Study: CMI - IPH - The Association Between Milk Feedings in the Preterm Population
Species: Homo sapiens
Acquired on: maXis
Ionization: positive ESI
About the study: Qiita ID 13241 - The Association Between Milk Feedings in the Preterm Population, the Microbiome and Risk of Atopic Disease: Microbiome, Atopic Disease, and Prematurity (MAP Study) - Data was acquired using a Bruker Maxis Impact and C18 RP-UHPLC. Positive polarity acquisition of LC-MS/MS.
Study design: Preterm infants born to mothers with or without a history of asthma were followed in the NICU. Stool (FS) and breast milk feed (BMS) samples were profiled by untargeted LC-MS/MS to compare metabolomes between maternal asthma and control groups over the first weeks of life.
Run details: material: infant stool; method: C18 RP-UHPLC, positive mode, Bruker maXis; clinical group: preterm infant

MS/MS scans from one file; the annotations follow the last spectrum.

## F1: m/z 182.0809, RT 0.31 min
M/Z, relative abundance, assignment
65.040, 3, 
72.937, 3, 
77.038, 4, C6H5+ phenyl
91.054, 100, C7H7+ benzyl/tropylium
92.058, 7, 
95.050, 45, C6H7O+ (piece *c1ccc(O)cc1)
97.969, 7, 
103.054, 5, C8H7+ loss of CH5NO3
107.049, 13, C7H7O+ hydroxybenzyl
108.080, 3, 
109.065, 6, C7H9O+ (piece *Cc1ccc(O)cc1)
113.963, 8, 
117.056, 3, 
118.066, 13, C8H8N+ loss of CH2O2 + H2O
119.049, 47, C8H7O+ loss of CH5NO2
121.074, 5, 
123.044, 46, C7H7O2+ loss of C2H5NO
123.080, 9, 
124.046, 6, 
136.075, 72, C8H10NO+ tyrosine immonium
147.046, 6, 
165.057, 3, 
## F2: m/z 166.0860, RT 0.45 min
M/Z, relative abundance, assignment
77.038, 5, 
79.055, 4, C6H7+ (piece *c1ccccc1)
91.054, 11, C7H7+ benzyl/tropylium
93.071, 8, C7H9+ (piece *Cc1ccccc1)
103.054, 98, C8H7+ loss of CH5NO2
104.058, 6, 
107.048, 2, 
119.072, 2, 
120.081, 100, C8H10N+ phenylalanine immonium
121.083, 8, 
## F3: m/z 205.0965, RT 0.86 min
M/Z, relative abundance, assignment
91.055, 6, C7H7+
103.055, 3, 
115.055, 12, C9H7+ loss of C2H6N2O2
116.056, 4, 
117.057, 16, C8H7N+•
118.064, 100, C8H8N+ (piece *c1c[nH]c2ccccc12)
127.052, 5, 
130.065, 17, C9H8N+ indolylmethyl (quinolinium)
132.080, 17, C9H10N+ (piece *Cc1c[nH]c2ccccc12)
142.065, 15, C10H8N+ loss of CH5NO2
143.072, 39, C10H9N+•
144.079, 24, 
145.085, 5, 
146.060, 77, C9H8NO+ loss of C2H5NO
147.063, 6, 
155.059, 4, 
159.091, 6, C10H11N2+ tryptophan immonium
170.061, 18, C11H8NO+ loss of H2O + NH3
188.070, 12, C11H10NO2+ loss of NH3
## F4: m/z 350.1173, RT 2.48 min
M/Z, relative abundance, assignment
79.055, 9, C6H7+ (piece *c1ccccc1)
91.053, 3, 
106.065, 100, C7H8N+ (piece *C(N)c1ccccc1)
107.068, 7, 
114.001, 24, C4H4NOS+
114.037, 18, C5H8NS+
118.065, 26, C8H8N+
137.041, 5, 
137.069, 6, 
146.060, 19, C9H8NO+
147.027, 7, C9H7S+
153.056, 8, 
160.042, 34, C6H10NO2S+
161.046, 4, 
162.037, 5, C9H8NS+
164.052, 24, C9H10NS+
165.065, 9, 
174.054, 16, C10H8NO2+
185.078, 8, 
186.084, 5, 
192.047, 24, C10H10NOS+
193.063, 3, C6H13N2O3S+
## F5: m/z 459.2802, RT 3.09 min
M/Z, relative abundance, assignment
83.061, 4, 
87.045, 8, C4H7O2+
89.060, 100, C4H9O2+ (piece *CCOCCO)
90.062, 4, 
123.081, 4, C8H11O+
130.999, 4, 
133.085, 59, C6H13O3+ (piece *CCOCCOCCO)
134.090, 4, 
149.013, 4, 
177.111, 14, 
## F6: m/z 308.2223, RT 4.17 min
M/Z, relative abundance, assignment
122.061, 10, C7H8NO+
123.068, 3, 
136.076, 8, C8H10NO+
178.121, 2, 
179.130, 12, C11H17NO+•
192.139, 3, 
204.140, 2, 
206.153, 3, 
262.217, 16, C17H28NO+ loss of CH2O2
263.217, 2, 
272.204, 2, 
290.212, 84, C18H28NO2+ loss of H2O
291.214, 9, 
292.221, 3, 
308.222, 100, precursor
## F7: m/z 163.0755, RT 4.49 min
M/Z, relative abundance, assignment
77.039, 21, C6H5+ loss of C4H6O2
95.049, 11, C6H7O+ loss of C4H4O
105.034, 100, C7H5O+ loss of C3H6O
106.037, 6, 
## F8: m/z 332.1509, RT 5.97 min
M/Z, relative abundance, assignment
105.034, 49, C7H5O+ benzoyl
106.038, 3, 
149.060, 100, C9H9O2+ (piece *CCOC(=O)c1ccccc1)
150.064, 8, 
160.992, 7, 
179.002, 8, 
197.013, 10, 
215.024, 10, 
## F9: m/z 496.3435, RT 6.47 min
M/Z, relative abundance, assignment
86.097, 5, C5H12N+
104.108, 19, C5H14NO+
105.110, 2, 
125.001, 9, C2H6O4P+
184.074, 100, C5H15NO4P+
185.078, 6, 
195.094, 2, 
258.113, 3, 
313.274, 5, C19H37O3+
375.183, 2, 
478.334, 4, 
496.343, 13, precursor
## F10: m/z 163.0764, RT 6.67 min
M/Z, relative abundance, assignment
77.040, 26, C6H5+ loss of C4H6O2
81.035, 2, 
95.050, 13, C6H7O+ loss of C4H4O
105.034, 100, C7H5O+ loss of C3H6O
106.038, 6, 
## F11: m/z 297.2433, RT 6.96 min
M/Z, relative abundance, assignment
67.055, 6, C5H7+
81.071, 19, 
91.056, 5, 
93.071, 9, C7H9+
95.087, 21, C7H11+
97.067, 5, 
99.045, 6, C5H7O2+
107.086, 12, C8H11+
109.102, 11, C8H13+
121.102, 10, C9H13+
123.078, 5, 
127.076, 5, C7H11O2+
131.085, 5, C10H11+
135.118, 10, 
137.098, 5, 
137.133, 5, C10H17+
145.098, 5, 
155.144, 15, C10H19O+
169.123, 100, C10H17O2+
170.127, 7, 
279.235, 7, 
297.242, 16, precursor
## F12: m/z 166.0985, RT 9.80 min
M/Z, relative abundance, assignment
79.054, 5, C6H7+ loss of C2H5N3O
83.062, 5, 
91.054, 3, 
103.054, 5, 
105.071, 21, 
107.059, 4, 
120.082, 7, 
123.087, 3, 
124.088, 100, C6H10N3+ loss of C2H2O
125.090, 11, 
## F13: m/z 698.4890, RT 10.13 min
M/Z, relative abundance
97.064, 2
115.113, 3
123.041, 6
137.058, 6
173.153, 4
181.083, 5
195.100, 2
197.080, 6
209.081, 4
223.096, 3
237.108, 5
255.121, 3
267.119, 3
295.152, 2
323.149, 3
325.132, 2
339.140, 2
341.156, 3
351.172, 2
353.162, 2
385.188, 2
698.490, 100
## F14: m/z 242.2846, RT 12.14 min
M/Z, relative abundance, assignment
100.113, 28, C6H14N+
128.145, 3, 
130.158, 9, C8H20N+
142.159, 100, C9H20N+
143.161, 7, 
184.206, 22, C12H26N+ loss of C4H10
186.221, 34, C12H28N+ loss of C4H8
187.225, 2, 
242.284, 73, precursor

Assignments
F1 (182.0809): Tyrosine, C9H11NO3, [M+H]+, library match (level 2). SMILES NC(Cc1ccc(O)cc1)C(=O)O
F2 (166.0860): Phenylalanine, C9H11NO2, [M+H]+, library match (level 2). SMILES NC(Cc1ccccc1)C(=O)O
F3 (205.0965): Putatively Tryptophan (C11H12N2O2, [M+H]+): NC(Cc1c[nH]c2ccccc12)C(=O)O
F4 (350.1173): [M+H]+ of Ampicillin (C16H19N3O4S); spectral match. CC1(C)SC2C(NC(=O)C(N)c3ccccc3)C(=O)N2C1C(=O)O
F5 (459.2802): Best structure, with high confidence: decaethylene glycol, OCCOCCOCCOCCOCCOCCOCCOCCOCCOCCO (C20H42O11, [M+H]+).
Chance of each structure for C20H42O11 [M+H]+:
decaethylene glycol, OCCOCCOCCOCCOCCOCCOCCOCCOCCOCCO: 0.90
none of these: 0.10
F6 (308.2223): Ion C18H30NO3+, likely [M+H]+ of C18H29NO3; structure open. Likely class: Pyridines and derivatives. Estimated probability 1.00.
F7 (163.0755): Ion formula C10H11O2+; adduct and structure open. Estimated probability 1.00.
Chance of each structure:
Allyl benzoate, C=CCOC(=O)c1ccccc1 as [M+H]+: 0.20
Benzoylacetone, CC(=O)CC(=O)c1ccccc1 as [M+H]+: 0.11
3-hydroxypropyl benzoate, O=C(OCCCO)c1ccccc1 as [M+H-H2O]+: 0.06
none of these: 0.63
F8 (332.1509): Best structure, with high confidence: Diethylene glycol dibenzoate, O=C(OCCOCCOC(=O)c1ccccc1)c1ccccc1 (C18H18O5, [M+NH4]+). Likely class: Benzene and substituted derivatives. Estimated probability 0.92.
Chance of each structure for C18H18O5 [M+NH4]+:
Diethylene glycol dibenzoate, O=C(OCCOCCOC(=O)c1ccccc1)c1ccccc1: 0.92
none of these: 0.08
F9 (496.3435): Level 3: LPC 16:0 | C24H50NO7P | [M+H]+.
F10 (163.0764): Ion formula C10H11O2+; adduct and structure open. Estimated probability 1.00.
Chance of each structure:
Allyl benzoate, C=CCOC(=O)c1ccccc1 as [M+H]+: 0.31
Benzoylacetone, CC(=O)CC(=O)c1ccccc1 as [M+H]+: 0.11
3-hydroxypropyl benzoate, O=C(OCCCO)c1ccccc1 as [M+H-H2O]+: 0.06
none of these: 0.52
F11 (297.2433): Ion formula C18H33O3+; adduct and structure open.
F12 (166.0985): Ion C8H12N3O+, likely [M+H]+ of C8H11N3O; structure open.
F13 (698.4890): No confident match or formula.
F14 (242.2846): Best structure, with high confidence: Tetrabutylammonium, CCCC[N+](CCCC)(CCCC)CCCC (C16H36N, [M]+). Estimated probability 0.97.
Chance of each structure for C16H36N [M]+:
Tetrabutylammonium, CCCC[N+](CCCC)(CCCC)CCCC: 0.97
none of these: 0.03
